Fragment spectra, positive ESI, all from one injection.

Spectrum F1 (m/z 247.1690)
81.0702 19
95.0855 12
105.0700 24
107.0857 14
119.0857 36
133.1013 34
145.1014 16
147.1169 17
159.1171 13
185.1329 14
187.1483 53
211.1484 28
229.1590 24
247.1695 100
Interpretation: Composition C16H23O2+; not identified further. Observed at 5.7 min.
Peak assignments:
247.1695: C16H23O2+ (precursor)
229.1590: C16H21O+ (loss of H2O)
211.1484: C16H19+ (loss of 2 H2O)
187.1483: C14H19+ (loss of C2H4O2)
185.1329: C14H17+ (loss of C2H6O2)
159.1171: C12H15+ (loss of C4H8O2)
147.1169: C11H15+
145.1014: C11H13+
133.1013: C10H13+
119.0857: C9H11+
107.0857: C8H11+
105.0700: C8H9+
95.0855: C7H11+
81.0702: C6H9+

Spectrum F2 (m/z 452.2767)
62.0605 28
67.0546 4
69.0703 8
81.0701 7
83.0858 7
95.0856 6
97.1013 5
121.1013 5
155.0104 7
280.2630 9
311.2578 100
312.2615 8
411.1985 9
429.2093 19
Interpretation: Lipid: LPE 16:1 (C21H42NO7P, [M+H]+). Observed at 5.7 min.
Peak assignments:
311.2578: C19H35O3+
280.2630: C18H34NO+
155.0104: C3H8O5P+
121.1013: C9H13+
97.1013: C7H13+
95.0856: C7H11+
83.0858: C6H11+
81.0701: C6H9+
69.0703: C5H9+
67.0546: C5H7+
62.0605: C2H8NO+

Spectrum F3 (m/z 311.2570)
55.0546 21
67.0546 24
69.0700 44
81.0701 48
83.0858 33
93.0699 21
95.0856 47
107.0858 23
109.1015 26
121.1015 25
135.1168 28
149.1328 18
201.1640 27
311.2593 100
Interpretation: Composition C19H35O3+; not identified further. Likely class: Glycerolipids. May be an in-source fragment. Observed at 5.8 min.
Peak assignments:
311.2593: C19H35O3+ (precursor)
149.1328: C11H17+
135.1168: C10H15+
121.1015: C9H13+
109.1015: C8H13+
107.0858: C8H11+
95.0856: C7H11+
93.0699: C7H9+
83.0858: C6H11+
81.0701: C6H9+
69.0700: C5H9+
67.0546: C5H7+
55.0546: C4H7+

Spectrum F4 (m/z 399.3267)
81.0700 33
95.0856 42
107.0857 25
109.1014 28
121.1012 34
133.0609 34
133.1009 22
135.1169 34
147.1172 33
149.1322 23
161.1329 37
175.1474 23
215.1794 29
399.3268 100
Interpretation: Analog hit: ChenoDeoxyCholic acid | CC(CCC(=O)O)C1CCC2C3C(O)CC4CC(O)CCC4(C)C3CCC12C | [M+H-2H2O]+ | delta +42.0470 | +C3H6. 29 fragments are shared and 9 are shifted. Ion formula C27H43O2+. The link is tentative. Observed at 5.8 min.
Peak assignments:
399.3268: C27H43O2+ (precursor)
215.1794: C16H23+
175.1474: C13H19+
161.1329: C12H17+
149.1322: C11H17+
147.1172: C11H15+
135.1169: C10H15+
133.1009: C10H13+
121.1012: C9H13+
109.1014: C8H13+
107.0857: C8H11+
95.0856: C7H11+
81.0700: C6H9+

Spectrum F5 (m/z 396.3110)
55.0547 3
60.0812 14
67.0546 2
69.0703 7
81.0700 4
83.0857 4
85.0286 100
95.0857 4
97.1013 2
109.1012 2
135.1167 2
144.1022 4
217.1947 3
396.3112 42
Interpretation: Composition C23H42NO4+; not identified further. Observed at 5.8 min.
Peak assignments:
396.3112: C23H42NO4+ (precursor)
144.1022: C7H14NO2+
95.0857: C7H11+
85.0286: C4H5O2+
69.0703: C5H9+
60.0812: C3H10N+

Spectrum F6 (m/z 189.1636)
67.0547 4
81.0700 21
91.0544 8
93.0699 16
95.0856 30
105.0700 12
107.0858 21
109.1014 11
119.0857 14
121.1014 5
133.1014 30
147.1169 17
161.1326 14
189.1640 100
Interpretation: Composition C14H21+; not identified further. Observed at 5.8 min.
Peak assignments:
189.1640: C14H21+ (precursor)
161.1326: C12H17+ (loss of C2H4)
147.1169: C11H15+ (loss of C3H6)
133.1014: C10H13+ (loss of C4H8)
121.1014: C9H13+ (loss of C5H8)
119.0857: C9H11+ (loss of C5H10)
109.1014: C8H13+ (loss of C6H8)
107.0858: C8H11+ (loss of C6H10)
105.0700: C8H9+ (loss of C6H12)
95.0856: C7H11+ (loss of C7H10)
93.0699: C7H9+ (loss of C7H12)
91.0544: C7H7+ (loss of C7H14)
81.0700: C6H9+
67.0547: C5H7+

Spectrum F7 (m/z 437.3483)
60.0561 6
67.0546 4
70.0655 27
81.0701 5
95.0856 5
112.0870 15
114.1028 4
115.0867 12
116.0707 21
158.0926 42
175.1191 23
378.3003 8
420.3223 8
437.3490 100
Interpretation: C24H45N4O3+; most likely C24H44N4O3 as [M+H]+. No structure assigned. Likely class: Carboxylic acids and derivatives. Observed at 5.8 min.
Peak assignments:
437.3490: C24H45N4O3+ (precursor)
420.3223: C24H42N3O3+ (loss of NH3)
378.3003: C23H40NO3+ (loss of CH5N3)
175.1191: C6H15N4O2+
158.0926: C6H12N3O2+
116.0707: C5H10NO2+
115.0867: C5H11N2O+
114.1028: C5H12N3+
112.0870: C5H10N3+
95.0856: C7H11+
81.0701: C6H9+
70.0655: C4H8N+
67.0546: C5H7+

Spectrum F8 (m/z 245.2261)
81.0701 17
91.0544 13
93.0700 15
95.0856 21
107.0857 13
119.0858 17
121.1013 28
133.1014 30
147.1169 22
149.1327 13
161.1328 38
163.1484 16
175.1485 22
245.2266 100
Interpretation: Composition C18H29+; not identified further. Observed at 5.8 min.
Peak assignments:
245.2266: C18H29+ (precursor)
175.1485: C13H19+ (loss of C5H10)
163.1484: C12H19+ (loss of C6H10)
161.1328: C12H17+ (loss of C6H12)
149.1327: C11H17+ (loss of C7H12)
147.1169: C11H15+ (loss of C7H14)
133.1014: C10H13+
121.1013: C9H13+
119.0858: C9H11+
107.0857: C8H11+
95.0856: C7H11+
93.0700: C7H9+
91.0544: C7H7+
81.0701: C6H9+

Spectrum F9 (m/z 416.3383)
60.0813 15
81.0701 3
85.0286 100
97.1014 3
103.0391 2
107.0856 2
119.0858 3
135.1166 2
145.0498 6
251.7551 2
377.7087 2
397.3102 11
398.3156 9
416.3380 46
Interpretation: Level 3: CAR 16:0;O | C23H45NO5 | [M+H]+. Observed at 5.8 min.
Peak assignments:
416.3380: C23H46NO5+ (precursor)
145.0498: C6H9O4+
85.0286: C4H5O2+
60.0813: C3H10N+

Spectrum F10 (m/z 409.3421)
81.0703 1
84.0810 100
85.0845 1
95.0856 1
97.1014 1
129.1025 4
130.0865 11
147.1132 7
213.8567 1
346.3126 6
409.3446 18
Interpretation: C24H45N2O3+; most likely C24H44N2O3 as [M+H]+. No structure assigned. Likely class: Carboxylic acids and derivatives. Observed at 5.9 min.
Peak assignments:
409.3446: C24H45N2O3+ (precursor)
147.1132: C6H15N2O2+
130.0865: C6H12NO2+
84.0810: C5H10N+

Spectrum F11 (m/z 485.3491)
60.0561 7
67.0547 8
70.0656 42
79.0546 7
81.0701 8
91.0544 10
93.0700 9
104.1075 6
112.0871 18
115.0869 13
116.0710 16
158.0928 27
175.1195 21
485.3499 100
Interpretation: Lipid FA 22:6 amide of arginine (C28H44N4O3, [M+H]+), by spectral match. Belongs to N-acyl amide. Observed at 5.9 min.
Peak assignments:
485.3499: C28H45N4O3+ (precursor)
175.1195: C6H15N4O2+
158.0928: C6H12N3O2+
116.0710: C5H10NO2+
115.0869: C5H11N2O+
112.0871: C5H10N3+
93.0700: C7H9+
91.0544: C7H7+
81.0701: C6H9+
79.0546: C6H7+
70.0656: C4H8N+
67.0547: C5H7+

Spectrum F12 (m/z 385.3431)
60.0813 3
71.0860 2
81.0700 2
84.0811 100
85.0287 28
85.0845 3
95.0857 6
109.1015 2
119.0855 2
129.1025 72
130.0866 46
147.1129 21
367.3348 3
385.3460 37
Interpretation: [M+H]+ of Lys-C16:0 (C22H44N2O3); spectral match. CCCCCCCCCCCCCCCC(=O)NC(CCCCN)C(=O)O Alternative with the same formula: CCCCCCCCCCCCCCCC(=O)NCCCCC(N)C(=O)O. (Organic acids and derivatives / Carboxylic acids and derivatives). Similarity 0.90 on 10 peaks. Observed at 5.9 min.
Peak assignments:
385.3460: C22H45N2O3+ (precursor)
147.1129: C6H15N2O2+
130.0866: C6H12NO2+
109.1015: C8H13+
95.0857: C7H11+
84.0811: C5H10N+
81.0700: C6H9+
71.0860: C5H11+

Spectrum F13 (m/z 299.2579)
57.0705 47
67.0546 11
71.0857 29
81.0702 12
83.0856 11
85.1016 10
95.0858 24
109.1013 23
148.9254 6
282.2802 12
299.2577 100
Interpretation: Composition C18H35O3+; not identified further. Likely class: Glycerolipids. Observed at 5.9 min.
Peak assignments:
299.2577: C18H35O3+ (precursor)
109.1013: C8H13+
95.0858: C7H11+
85.1016: C6H13+
83.0856: C6H11+
81.0702: C6H9+
71.0857: C5H11+
67.0546: C5H7+
57.0705: C4H9+

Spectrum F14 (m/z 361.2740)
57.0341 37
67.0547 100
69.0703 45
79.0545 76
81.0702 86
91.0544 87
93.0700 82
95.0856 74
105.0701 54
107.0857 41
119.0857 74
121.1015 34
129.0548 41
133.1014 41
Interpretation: Composition C23H37O3+; not identified further. Observed at 5.9 min.
Peak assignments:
133.1014: C10H13+
129.0548: C6H9O3+
121.1015: C9H13+
119.0857: C9H11+
107.0857: C8H11+
105.0701: C8H9+
95.0856: C7H11+
93.0700: C7H9+
91.0544: C7H7+
81.0702: C6H9+
79.0545: C6H7+
69.0703: C5H9+
67.0547: C5H7+
57.0341: C3H5O+

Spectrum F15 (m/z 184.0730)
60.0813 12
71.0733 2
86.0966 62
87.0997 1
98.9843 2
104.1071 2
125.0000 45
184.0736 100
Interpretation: Composition C5H15NO4P+; not identified further. Observed at 5.9 min.
Peak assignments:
184.0736: C5H15NO4P+ (precursor)
125.0000: C2H6O4P+ (loss of C3H9N)
86.0966: C5H12N+ (loss of H3PO4)
60.0813: C3H10N+

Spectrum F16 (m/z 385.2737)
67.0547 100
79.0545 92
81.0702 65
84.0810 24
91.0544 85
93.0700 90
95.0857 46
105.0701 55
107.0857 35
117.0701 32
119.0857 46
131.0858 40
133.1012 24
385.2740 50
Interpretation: Precursor ion composition C25H37O3+; no structure assigned. Observed at 5.9 min.
Peak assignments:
385.2740: C25H37O3+ (precursor)
133.1012: C10H13+
131.0858: C10H11+
119.0857: C9H11+
117.0701: C9H9+
107.0857: C8H11+
105.0701: C8H9+
95.0857: C7H11+
93.0700: C7H9+
91.0544: C7H7+
81.0702: C6H9+
79.0545: C6H7+
67.0547: C5H7+

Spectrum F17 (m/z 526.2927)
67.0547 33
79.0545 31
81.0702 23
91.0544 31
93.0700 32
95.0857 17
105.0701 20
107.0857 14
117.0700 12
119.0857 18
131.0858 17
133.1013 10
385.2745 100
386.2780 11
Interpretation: Lipid: LPE 22:6 (C27H44NO7P, [M+H]+). Observed at 5.9 min.
Peak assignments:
385.2745: C25H37O3+
133.1013: C10H13+
131.0858: C10H11+
119.0857: C9H11+
117.0700: C9H9+
107.0857: C8H11+
105.0701: C8H9+
95.0857: C7H11+
93.0700: C7H9+
91.0544: C7H7+
81.0702: C6H9+
79.0545: C6H7+
67.0547: C5H7+

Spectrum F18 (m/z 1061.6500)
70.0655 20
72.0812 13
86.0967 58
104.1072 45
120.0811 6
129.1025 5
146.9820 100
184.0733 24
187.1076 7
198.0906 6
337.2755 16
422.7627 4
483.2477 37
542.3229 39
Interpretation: Composition C52H100N2NaO14P2+; not identified further. Likely class: Glycerophospholipids. Observed at 5.9 min.
Peak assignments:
187.1076: C8H15N2O3+
146.9820: C2H5NaO4P+
120.0811: C8H10N+
104.1072: C5H14NO+
86.0967: C5H12N+
72.0812: C4H10N+
70.0655: C4H8N+

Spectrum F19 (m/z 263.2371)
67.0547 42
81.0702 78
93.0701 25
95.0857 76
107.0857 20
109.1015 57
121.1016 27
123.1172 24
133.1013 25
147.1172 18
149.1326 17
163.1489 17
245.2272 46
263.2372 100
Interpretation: Composition C18H31O+; not identified further. Likely class: Fatty Acyls. Observed at 5.9 min.
Peak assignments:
263.2372: C18H31O+ (precursor)
245.2272: C18H29+ (loss of H2O)
163.1489: C12H19+
149.1326: C11H17+
147.1172: C11H15+
133.1013: C10H13+
123.1172: C9H15+
121.1016: C9H13+
109.1015: C8H13+
107.0857: C8H11+
95.0857: C7H11+
93.0701: C7H9+
81.0702: C6H9+
67.0547: C5H7+

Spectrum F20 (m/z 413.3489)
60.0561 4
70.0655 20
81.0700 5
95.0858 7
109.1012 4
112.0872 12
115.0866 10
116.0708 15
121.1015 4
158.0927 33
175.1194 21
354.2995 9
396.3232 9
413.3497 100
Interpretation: C16:0 N-Acyl Arginine, C22H44N4O3, [M+H]+, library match (level 2). SMILES CCCCCCCCCCCCCCCC(=O)NC(CCCN=C(N)N)C(=O)O Branching and double-bond position are not determined by this spectrum. Observed at 6.0 min.
Peak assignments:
413.3497: C22H45N4O3+ (precursor)
396.3232: C22H42N3O3+ (loss of NH3)
175.1194: C6H15N4O2+
158.0927: C6H12N3O2+
116.0708: C5H10NO2+
115.0866: C5H11N2O+
112.0872: C5H10N3+
109.1012: C8H13+
95.0858: C7H11+
81.0700: C6H9+
70.0655: C4H8N+

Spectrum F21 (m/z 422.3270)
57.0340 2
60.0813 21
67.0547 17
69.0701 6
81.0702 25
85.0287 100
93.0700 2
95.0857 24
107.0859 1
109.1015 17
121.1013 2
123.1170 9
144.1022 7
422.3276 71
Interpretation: Composition C25H44NO4+; not identified further. Likely class: Fatty Acyls. Observed at 6.0 min.
Peak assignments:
422.3276: C25H44NO4+ (precursor)
144.1022: C7H14NO2+
123.1170: C9H15+
109.1015: C8H13+
95.0857: C7H11+
85.0287: C4H5O2+
81.0702: C6H9+
69.0701: C5H9+
67.0547: C5H7+
60.0813: C3H10N+

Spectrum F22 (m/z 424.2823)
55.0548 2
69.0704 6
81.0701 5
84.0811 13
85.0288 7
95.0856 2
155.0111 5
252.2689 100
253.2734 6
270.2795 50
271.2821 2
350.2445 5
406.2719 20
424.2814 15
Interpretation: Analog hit: LPE O-16:1 | [M+H]+ | delta -14.0157 | -CH2. 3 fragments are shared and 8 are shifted. Ion C20H43NO6P+, neutral C20H42NO6P. Probably one CH2 fewer (demethylated form or lower homolog); the site is not known. The scaffold is a hypothesis. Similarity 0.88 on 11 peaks. Observed at 6.0 min.
Peak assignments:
424.2814: C20H43NO6P+ (precursor)
406.2719: C20H41NO5P+ (loss of H2O)
350.2445: C17H37NO4P+ (loss of C3H6O2)
270.2795: C17H36NO+
252.2689: C17H34N+
155.0111: C3H8O5P+
95.0856: C7H11+
84.0811: C5H10N+
81.0701: C6H9+
69.0704: C5H9+

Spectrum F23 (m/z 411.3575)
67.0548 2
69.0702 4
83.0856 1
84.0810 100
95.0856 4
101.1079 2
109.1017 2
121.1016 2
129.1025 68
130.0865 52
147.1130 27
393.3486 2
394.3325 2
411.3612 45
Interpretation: C24H47N2O3+; most likely C24H46N2O3 as [M+H]+. No structure assigned. Observed at 6.1 min.
Peak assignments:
411.3612: C24H47N2O3+ (precursor)
147.1130: C6H15N2O2+
130.0865: C6H12NO2+
95.0856: C7H11+
84.0810: C5H10N+
69.0702: C5H9+

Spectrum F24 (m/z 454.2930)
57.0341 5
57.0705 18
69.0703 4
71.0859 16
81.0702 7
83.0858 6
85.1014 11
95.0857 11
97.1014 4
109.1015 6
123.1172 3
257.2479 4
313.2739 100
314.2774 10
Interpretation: Level 3: LPE 16:0 | C21H44NO7P | [M+H]+. Observed at 6.1 min.
Peak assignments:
313.2739: C19H37O3+
257.2479: C16H33O2+
109.1015: C8H13+
95.0857: C7H11+
85.1014: C6H13+
83.0858: C6H11+
81.0702: C6H9+
71.0859: C5H11+
57.0705: C4H9+
57.0341: C3H5O+

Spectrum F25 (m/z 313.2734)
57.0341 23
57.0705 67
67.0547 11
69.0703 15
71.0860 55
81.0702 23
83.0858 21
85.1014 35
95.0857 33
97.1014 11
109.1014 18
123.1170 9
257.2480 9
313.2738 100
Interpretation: Composition C19H37O3+; not identified further. May be an in-source fragment. Observed at 6.1 min.
Peak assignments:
313.2738: C19H37O3+ (precursor)
257.2480: C16H33O2+ (loss of C3H4O)
123.1170: C9H15+
109.1014: C8H13+
97.1014: C7H13+
95.0857: C7H11+
85.1014: C6H13+
83.0858: C6H11+
81.0702: C6H9+
71.0860: C5H11+
69.0703: C5H9+
67.0547: C5H7+
57.0705: C4H9+
57.0341: C3H5O+

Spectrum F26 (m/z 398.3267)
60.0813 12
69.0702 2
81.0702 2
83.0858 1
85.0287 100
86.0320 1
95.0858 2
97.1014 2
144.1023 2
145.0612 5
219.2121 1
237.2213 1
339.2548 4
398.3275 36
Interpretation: Level 3: CAR 16:1 | C23H43NO4 | [M+H]+. Observed at 6.1 min.
Peak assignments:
398.3275: C23H44NO4+ (precursor)
85.0287: C4H5O2+
60.0813: C3H10N+

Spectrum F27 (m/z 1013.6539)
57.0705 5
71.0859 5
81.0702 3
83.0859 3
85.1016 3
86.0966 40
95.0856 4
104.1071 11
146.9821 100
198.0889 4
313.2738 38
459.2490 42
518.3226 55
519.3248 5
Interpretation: Composition C48H100N2NaO14P2+; not identified further. Likely class: Glycerophospholipids. Observed at 6.1 min.
Peak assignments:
518.3226: C24H50NNaO7P+
146.9821: C2H5NaO4P+
104.1071: C5H14NO+
95.0856: C7H11+
86.0966: C5H12N+
71.0859: C5H11+
57.0705: C4H9+

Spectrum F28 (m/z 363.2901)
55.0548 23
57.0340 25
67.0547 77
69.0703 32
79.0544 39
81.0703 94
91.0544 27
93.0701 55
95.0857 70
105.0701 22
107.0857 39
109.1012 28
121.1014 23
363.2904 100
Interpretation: Composition C23H39O3+; not identified further. Observed at 6.1 min.
Peak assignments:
363.2904: C23H39O3+ (precursor)
121.1014: C9H13+
109.1012: C8H13+
107.0857: C8H11+
105.0701: C8H9+
95.0857: C7H11+
93.0701: C7H9+
91.0544: C7H7+
81.0703: C6H9+
79.0544: C6H7+
69.0703: C5H9+
67.0547: C5H7+
57.0340: C3H5O+
55.0548: C4H7+

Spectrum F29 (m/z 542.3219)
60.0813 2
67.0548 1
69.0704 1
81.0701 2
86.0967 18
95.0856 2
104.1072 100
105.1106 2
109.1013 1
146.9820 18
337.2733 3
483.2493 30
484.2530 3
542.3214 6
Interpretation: Composition C26H50NNaO7P+; not identified further. Likely class: Glycerophospholipids. Observed at 6.1 min.
Peak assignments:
542.3214: C26H50NNaO7P+ (precursor)
483.2493: C23H41NaO7P+ (loss of C3H9N)
146.9820: C2H5NaO4P+
104.1072: C5H14NO+
86.0967: C5H12N+

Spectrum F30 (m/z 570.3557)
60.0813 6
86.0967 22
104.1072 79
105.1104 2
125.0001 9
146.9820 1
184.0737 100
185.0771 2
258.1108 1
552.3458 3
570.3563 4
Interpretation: LPC 22:5, C30H52NO7P, [M+H]+; lysophosphatidylcholine by its class-specific fragments. Observed at 6.2 min.
Peak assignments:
570.3563: C30H53NO7P+ (precursor)
184.0737: C5H15NO4P+
125.0001: C2H6O4P+
104.1072: C5H14NO+
86.0967: C5H12N+
60.0813: C3H10N+

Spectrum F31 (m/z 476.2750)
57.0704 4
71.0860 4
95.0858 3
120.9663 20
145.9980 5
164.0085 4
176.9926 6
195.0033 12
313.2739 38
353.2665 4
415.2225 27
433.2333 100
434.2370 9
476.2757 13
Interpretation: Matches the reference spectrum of LPE 16:0: C21H44NO7P, ion [M+Na]+. The spectrum gives chain length, not branching or attachment site. Observed at 6.2 min.
Peak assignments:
476.2757: C21H44NNaO7P+ (precursor)
433.2333: C19H39NaO7P+ (loss of C2H5N)
415.2225: C19H37NaO6P+ (loss of C2H7NO)
353.2665: C19H38NaO4+
313.2739: C19H37O3+
195.0033: C3H9NaO6P+
176.9926: C3H7NaO5P+
164.0085: C2H8NNaO4P+
145.9980: C2H6NNaO3P+
95.0858: C7H11+
71.0860: C5H11+
57.0704: C4H9+

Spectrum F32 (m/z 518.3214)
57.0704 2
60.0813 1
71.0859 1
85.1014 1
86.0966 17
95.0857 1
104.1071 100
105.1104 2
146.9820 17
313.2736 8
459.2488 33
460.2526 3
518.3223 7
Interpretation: LPC 16:0, C24H50NO7P, [M+Na]+ (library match). Branching and the place of the chain on the backbone are not determined. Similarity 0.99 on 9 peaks. Observed at 6.2 min.
Peak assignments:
518.3223: C24H50NNaO7P+ (precursor)
459.2488: C21H41NaO7P+ (loss of C3H9N)
313.2736: C19H37O3+
146.9820: C2H5NaO4P+
104.1071: C5H14NO+
95.0857: C7H11+
86.0966: C5H12N+
71.0859: C5H11+
60.0813: C3H10N+
57.0704: C4H9+

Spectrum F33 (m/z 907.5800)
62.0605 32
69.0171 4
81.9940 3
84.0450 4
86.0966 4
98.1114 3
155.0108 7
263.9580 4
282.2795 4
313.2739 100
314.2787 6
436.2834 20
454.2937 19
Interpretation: Composition C42H89N2O14P2+; not identified further. Likely class: Glycerophospholipids. Observed at 6.2 min.
Peak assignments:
454.2937: C21H45NO7P+
436.2834: C21H43NO6P+
313.2739: C19H37O3+
282.2795: C18H36NO+
155.0108: C3H8O5P+
86.0966: C5H12N+
62.0605: C2H8NO+

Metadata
Species: Mus musculus
Mass spectrometer: Q Exactive
Extract: methanol-water (1:1)
Method: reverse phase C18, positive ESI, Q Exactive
Material: jejunum
Data set: ABX 3D Mouse Plates 1-16
Accession: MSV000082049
